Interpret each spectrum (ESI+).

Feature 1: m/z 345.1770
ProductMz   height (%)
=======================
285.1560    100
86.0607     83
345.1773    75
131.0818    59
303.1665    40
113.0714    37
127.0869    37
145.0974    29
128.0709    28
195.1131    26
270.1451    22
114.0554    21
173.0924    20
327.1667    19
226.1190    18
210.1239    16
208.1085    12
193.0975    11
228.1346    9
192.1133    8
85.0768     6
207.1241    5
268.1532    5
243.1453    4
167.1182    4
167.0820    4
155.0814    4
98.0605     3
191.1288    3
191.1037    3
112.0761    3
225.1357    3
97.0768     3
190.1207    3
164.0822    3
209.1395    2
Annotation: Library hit: Rhodotorulic acid; C14H24N4O6; [M+H]+; CC(=O)N(O)CCCC1NC(=O)C(CCCN(O)C(C)=O)NC1=O. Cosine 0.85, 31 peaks. Retention time: 1.2 min.
Peak assignments: 86.0607 C4H8NO+; 98.0605 C5H8NO+; 113.0714 C5H9N2O+; 114.0554 C5H8NO2+; 127.0869 C6H11N2O+; 128.0709 C6H10NO2+; 131.0818 C5H11N2O2+; 145.0974 C6H13N2O2+; 155.0814 C7H11N2O2+; 164.0822 C8H10N3O+; 167.0820 C8H11N2O2+; 167.1182 C9H15N2O+; 173.0924 C7H13N2O3+; 192.1133 C10H14N3O+; 193.0975 C10H13N2O2+; 195.1131 C10H15N2O2+; 208.1085 C10H14N3O2+; 210.1239 C10H16N3O2+; 226.1190 C10H16N3O3+; 228.1346 C10H18N3O3+; 243.1453 C10H19N4O3+; 270.1451 C12H20N3O4+ (piece *CCCC1NC(=O)C(CCCN(O)C(C)=O)NC1=O); 285.1560 C12H21N4O4+; 303.1665 C12H23N4O5+; 345.1773 precursor

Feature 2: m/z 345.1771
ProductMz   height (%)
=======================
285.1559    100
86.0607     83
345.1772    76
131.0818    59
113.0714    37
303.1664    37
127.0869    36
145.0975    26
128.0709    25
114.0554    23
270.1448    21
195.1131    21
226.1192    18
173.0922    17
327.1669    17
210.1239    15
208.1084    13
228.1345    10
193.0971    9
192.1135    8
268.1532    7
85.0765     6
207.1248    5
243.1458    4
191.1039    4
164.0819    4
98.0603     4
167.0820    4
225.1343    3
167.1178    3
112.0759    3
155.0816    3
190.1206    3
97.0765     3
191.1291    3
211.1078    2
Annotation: C14H24N4O6, [M+H]+: Rhodotorulic acid or an isomer (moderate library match). CC(=O)N(O)CCCC1NC(=O)C(CCCN(O)C(C)=O)NC1=O. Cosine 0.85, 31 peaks. Retention time: 1.1 min.
Peak assignments: 86.0607 C4H8NO+; 98.0603 C5H8NO+; 113.0714 C5H9N2O+; 114.0554 C5H8NO2+; 127.0869 C6H11N2O+; 128.0709 C6H10NO2+; 131.0818 C5H11N2O2+; 145.0975 C6H13N2O2+; 155.0816 C7H11N2O2+; 164.0819 C8H10N3O+; 167.0820 C8H11N2O2+; 167.1178 C9H15N2O+; 173.0922 C7H13N2O3+; 192.1135 C10H14N3O+; 193.0971 C10H13N2O2+; 195.1131 C10H15N2O2+; 208.1084 C10H14N3O2+; 210.1239 C10H16N3O2+; 211.1078 C10H15N2O3+; 226.1192 C10H16N3O3+; 228.1345 C10H18N3O3+; 243.1458 C10H19N4O3+; 270.1448 C12H20N3O4+; 285.1559 C12H21N4O4+; 303.1664 C12H23N4O5+; 345.1772 precursor

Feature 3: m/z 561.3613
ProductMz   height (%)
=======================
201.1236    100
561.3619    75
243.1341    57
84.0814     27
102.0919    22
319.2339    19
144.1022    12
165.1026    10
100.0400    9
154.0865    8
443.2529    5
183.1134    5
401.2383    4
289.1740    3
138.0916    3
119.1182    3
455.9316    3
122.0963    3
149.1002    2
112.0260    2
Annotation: Putatively deferoxamine (C25H48N6O8, [M+H]+): CC(=O)N(O)CCCCCNC(=O)CCC(=O)N(O)CCCCCNC(=O)CCC(=O)N(O)CCCCCN. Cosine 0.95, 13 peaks. Retention time: 3.1 min.
Peak assignments: 84.0814 C5H10N+; 100.0400 C4H6NO2+; 102.0919 C5H12NO+; 119.1182 C5H15N2O+ (piece *N(O)CCCCCN); 138.0916 C8H12NO+; 144.1022 C7H14NO2+ (piece *CCCCCN(O)C(C)=O); 154.0865 C8H12NO2+; 165.1026 C9H13N2O+; 183.1134 C9H15N2O2+; 201.1236 C9H17N2O3+; 243.1341 C11H19N2O4+ (piece *C(=O)CCC(=O)NCCCCCN(O)C(C)=O); 319.2339 C14H31N4O4+ (piece *N(O)CCCCCNC(=O)CCC(=O)N(O)CCCCCN); 401.2383 C13H33N6O8+; 443.2529 C20H35N4O7+; 561.3619 precursor

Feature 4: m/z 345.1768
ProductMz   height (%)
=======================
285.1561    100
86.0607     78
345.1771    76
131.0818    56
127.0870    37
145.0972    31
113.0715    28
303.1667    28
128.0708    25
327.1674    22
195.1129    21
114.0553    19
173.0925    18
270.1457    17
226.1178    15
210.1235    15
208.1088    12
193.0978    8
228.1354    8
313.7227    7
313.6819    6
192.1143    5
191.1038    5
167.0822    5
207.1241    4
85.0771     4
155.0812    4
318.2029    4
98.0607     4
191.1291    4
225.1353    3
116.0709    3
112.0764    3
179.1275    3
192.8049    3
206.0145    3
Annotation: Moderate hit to Rhodotorulic acid, CC(=O)N(O)CCCC1NC(=O)C(CCCN(O)C(C)=O)NC1=O; C14H24N4O6 as [M+H]+. The formula is firmer than the structure. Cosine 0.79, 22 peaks. Retention time: 0.7 min.
Peak assignments: 86.0607 C4H8NO+; 98.0607 C5H8NO+; 113.0715 C5H9N2O+; 114.0553 C5H8NO2+; 127.0870 C6H11N2O+; 128.0708 C6H10NO2+; 131.0818 C5H11N2O2+; 145.0972 C6H13N2O2+; 155.0812 C7H11N2O2+; 167.0822 C8H11N2O2+; 173.0925 C7H13N2O3+; 192.1143 C10H14N3O+; 193.0978 C10H13N2O2+; 195.1129 C10H15N2O2+; 208.1088 C10H14N3O2+; 210.1235 C10H16N3O2+; 228.1354 C10H18N3O3+; 270.1457 C12H20N3O4+; 285.1561 C12H21N4O4+; 303.1667 C12H23N4O5+; 345.1771 precursor

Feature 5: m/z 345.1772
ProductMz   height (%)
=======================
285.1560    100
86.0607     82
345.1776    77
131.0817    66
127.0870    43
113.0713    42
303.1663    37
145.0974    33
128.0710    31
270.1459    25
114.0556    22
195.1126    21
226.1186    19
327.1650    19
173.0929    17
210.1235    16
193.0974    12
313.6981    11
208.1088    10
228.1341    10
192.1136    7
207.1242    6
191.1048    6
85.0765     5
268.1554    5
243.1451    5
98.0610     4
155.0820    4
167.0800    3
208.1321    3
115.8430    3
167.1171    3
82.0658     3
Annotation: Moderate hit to Rhodotorulic acid, CC(=O)N(O)CCCC1NC(=O)C(CCCN(O)C(C)=O)NC1=O; C14H24N4O6 as [M+H]+. The formula is firmer than the structure. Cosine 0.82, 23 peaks. Retention time: 1.0 min.
Peak assignments: 86.0607 C4H8NO+; 98.0610 C5H8NO+; 113.0713 C5H9N2O+; 114.0556 C5H8NO2+; 127.0870 C6H11N2O+; 128.0710 C6H10NO2+; 131.0817 C5H11N2O2+; 145.0974 C6H13N2O2+; 155.0820 C7H11N2O2+; 173.0929 C7H13N2O3+; 192.1136 C10H14N3O+; 193.0974 C10H13N2O2+; 195.1126 C10H15N2O2+; 208.1088 C10H14N3O2+; 210.1235 C10H16N3O2+; 226.1186 C10H16N3O3+; 228.1341 C10H18N3O3+; 243.1451 C10H19N4O3+; 270.1459 C12H20N3O4+; 285.1560 C12H21N4O4+; 303.1663 C12H23N4O5+; 345.1776 precursor

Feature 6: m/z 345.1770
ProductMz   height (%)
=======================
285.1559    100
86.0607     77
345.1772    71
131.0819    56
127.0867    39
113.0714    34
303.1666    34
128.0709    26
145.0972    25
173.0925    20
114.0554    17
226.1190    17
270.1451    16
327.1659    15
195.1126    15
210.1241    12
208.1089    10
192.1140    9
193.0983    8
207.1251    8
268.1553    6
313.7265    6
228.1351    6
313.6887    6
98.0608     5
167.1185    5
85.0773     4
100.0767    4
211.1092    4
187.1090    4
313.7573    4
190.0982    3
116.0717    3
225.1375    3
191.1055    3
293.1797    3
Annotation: [M+H]+ of C14H24N4O6. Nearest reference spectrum Rhodotorulic acid, CC(=O)N(O)CCCC1NC(=O)C(CCCN(O)C(C)=O)NC1=O; the fit is partial, so an isomer is as likely. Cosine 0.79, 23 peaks. Retention time: 0.5 min.
Peak assignments: 86.0607 C4H8NO+; 98.0608 C5H8NO+; 113.0714 C5H9N2O+; 114.0554 C5H8NO2+; 127.0867 C6H11N2O+; 128.0709 C6H10NO2+; 131.0819 C5H11N2O2+; 145.0972 C6H13N2O2+; 167.1185 C9H15N2O+; 173.0925 C7H13N2O3+; 192.1140 C10H14N3O+; 193.0983 C10H13N2O2+; 195.1126 C10H15N2O2+; 208.1089 C10H14N3O2+; 210.1241 C10H16N3O2+; 211.1092 C10H15N2O3+; 226.1190 C10H16N3O3+; 228.1351 C10H18N3O3+; 270.1451 C12H20N3O4+; 285.1559 C12H21N4O4+; 303.1666 C12H23N4O5+; 345.1772 precursor

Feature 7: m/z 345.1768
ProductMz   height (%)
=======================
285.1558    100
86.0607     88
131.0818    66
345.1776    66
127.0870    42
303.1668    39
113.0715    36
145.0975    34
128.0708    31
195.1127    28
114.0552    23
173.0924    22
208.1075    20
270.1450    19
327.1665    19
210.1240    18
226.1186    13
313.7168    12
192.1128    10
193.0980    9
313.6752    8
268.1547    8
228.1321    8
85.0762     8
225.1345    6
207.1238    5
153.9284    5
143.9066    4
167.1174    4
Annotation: [M+H]+ of C14H24N4O6. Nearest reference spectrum Rhodotorulic acid, CC(=O)N(O)CCCC1NC(=O)C(CCCN(O)C(C)=O)NC1=O; the fit is partial, so an isomer is as likely. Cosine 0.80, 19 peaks. Retention time: 0.9 min.
Peak assignments: 86.0607 C4H8NO+; 113.0715 C5H9N2O+; 114.0552 C5H8NO2+; 127.0870 C6H11N2O+; 128.0708 C6H10NO2+; 131.0818 C5H11N2O2+; 145.0975 C6H13N2O2+; 173.0924 C7H13N2O3+; 193.0980 C10H13N2O2+; 195.1127 C10H15N2O2+; 210.1240 C10H16N3O2+; 226.1186 C10H16N3O3+; 270.1450 C12H20N3O4+; 285.1558 C12H21N4O4+; 303.1668 C12H23N4O5+; 345.1776 precursor

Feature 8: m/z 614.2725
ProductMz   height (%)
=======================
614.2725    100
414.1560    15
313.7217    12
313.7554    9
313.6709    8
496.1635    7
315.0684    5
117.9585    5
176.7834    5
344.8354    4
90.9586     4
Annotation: No annotation. Retention time: 0.6 min.

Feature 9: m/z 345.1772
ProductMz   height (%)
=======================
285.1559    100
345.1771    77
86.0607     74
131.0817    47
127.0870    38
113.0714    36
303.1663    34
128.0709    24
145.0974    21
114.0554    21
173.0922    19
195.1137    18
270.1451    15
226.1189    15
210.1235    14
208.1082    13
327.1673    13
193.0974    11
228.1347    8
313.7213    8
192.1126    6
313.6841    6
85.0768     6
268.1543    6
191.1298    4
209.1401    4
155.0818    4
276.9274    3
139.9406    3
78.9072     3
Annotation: Formula C14H24N4O6, ion [M+H]+. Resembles Rhodotorulic acid (C(CC1NC(=O)C(CCCN(O)C(C)=O)NC1=O)CN(O)C(C)=O) but not peak for peak; possibly an isomer. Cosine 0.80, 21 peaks. Retention time: 0.8 min.
Peak assignments: 86.0607 C4H8NO+; 113.0714 C5H9N2O+; 114.0554 C5H8NO2+; 127.0870 C6H11N2O+; 128.0709 C6H10NO2+; 131.0817 C5H11N2O2+; 145.0974 C6H13N2O2+; 155.0818 C7H11N2O2+; 173.0922 C7H13N2O3+; 191.1298 C10H15N4+; 193.0974 C10H13N2O2+; 195.1137 C10H15N2O2+; 208.1082 C10H14N3O2+; 210.1235 C10H16N3O2+; 226.1189 C10H16N3O3+; 228.1347 C10H18N3O3+; 270.1451 C12H20N3O4+; 285.1559 C12H21N4O4+; 303.1663 C12H23N4O5+; 345.1771 precursor

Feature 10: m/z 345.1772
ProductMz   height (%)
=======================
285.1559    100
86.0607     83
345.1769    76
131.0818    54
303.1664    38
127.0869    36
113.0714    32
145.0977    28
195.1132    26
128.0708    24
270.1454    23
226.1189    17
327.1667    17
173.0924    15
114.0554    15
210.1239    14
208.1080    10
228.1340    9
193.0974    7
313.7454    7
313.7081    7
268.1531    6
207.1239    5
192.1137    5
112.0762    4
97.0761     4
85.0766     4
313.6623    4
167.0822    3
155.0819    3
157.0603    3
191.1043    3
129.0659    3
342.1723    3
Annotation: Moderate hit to Rhodotorulic acid, CC(=O)N(O)CCCC1NC(=O)C(CCCN(O)C(C)=O)NC1=O; C14H24N4O6 as [M+H]+. The formula is firmer than the structure. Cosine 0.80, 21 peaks. Retention time: 0.6 min.
Peak assignments: 86.0607 C4H8NO+; 113.0714 C5H9N2O+; 114.0554 C5H8NO2+; 127.0869 C6H11N2O+; 128.0708 C6H10NO2+; 131.0818 C5H11N2O2+; 145.0977 C6H13N2O2+; 155.0819 C7H11N2O2+; 167.0822 C8H11N2O2+; 173.0924 C7H13N2O3+; 192.1137 C10H14N3O+; 193.0974 C10H13N2O2+; 195.1132 C10H15N2O2+; 208.1080 C10H14N3O2+; 210.1239 C10H16N3O2+; 226.1189 C10H16N3O3+; 228.1340 C10H18N3O3+; 270.1454 C12H20N3O4+; 285.1559 C12H21N4O4+; 303.1664 C12H23N4O5+; 345.1769 precursor

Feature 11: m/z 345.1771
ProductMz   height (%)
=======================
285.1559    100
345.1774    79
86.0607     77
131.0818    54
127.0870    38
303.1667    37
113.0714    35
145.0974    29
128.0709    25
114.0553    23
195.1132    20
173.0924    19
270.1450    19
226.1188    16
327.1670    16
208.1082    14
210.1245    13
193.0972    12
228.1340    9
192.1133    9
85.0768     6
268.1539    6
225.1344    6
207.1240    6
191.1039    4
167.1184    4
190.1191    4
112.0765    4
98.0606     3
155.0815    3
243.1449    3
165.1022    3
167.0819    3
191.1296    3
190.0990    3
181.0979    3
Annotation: Formula C14H24N4O6, ion [M+H]+. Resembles Rhodotorulic acid (CC(=O)N(O)CCCC1NC(=O)C(CCCN(O)C(C)=O)NC1=O) but not peak for peak; possibly an isomer. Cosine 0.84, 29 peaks. Retention time: 1.0 min.
Peak assignments: 86.0607 C4H8NO+; 98.0606 C5H8NO+; 113.0714 C5H9N2O+; 114.0553 C5H8NO2+; 127.0870 C6H11N2O+; 128.0709 C6H10NO2+; 131.0818 C5H11N2O2+; 145.0974 C6H13N2O2+; 155.0815 C7H11N2O2+; 165.1022 C9H13N2O+; 167.0819 C8H11N2O2+; 167.1184 C9H15N2O+; 173.0924 C7H13N2O3+; 181.0979 C9H13N2O2+; 192.1133 C10H14N3O+; 193.0972 C10H13N2O2+; 195.1132 C10H15N2O2+; 208.1082 C10H14N3O2+; 210.1245 C10H16N3O2+; 226.1188 C10H16N3O3+; 228.1340 C10H18N3O3+; 243.1449 C10H19N4O3+; 270.1450 C12H20N3O4+; 285.1559 C12H21N4O4+; 303.1667 C12H23N4O5+; 345.1774 precursor

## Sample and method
Acquired on: Q Exactive
Preparation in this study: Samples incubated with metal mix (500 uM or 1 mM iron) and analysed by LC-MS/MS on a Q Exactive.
Dose: 500 uM
Treatment: metal mix with iron, 500 uM
Run type: standard
Dataset: 10142020 Fe binding compounds
Keywords: psychotria insularum, leaf extract, iron-binding, flavonol glycosides
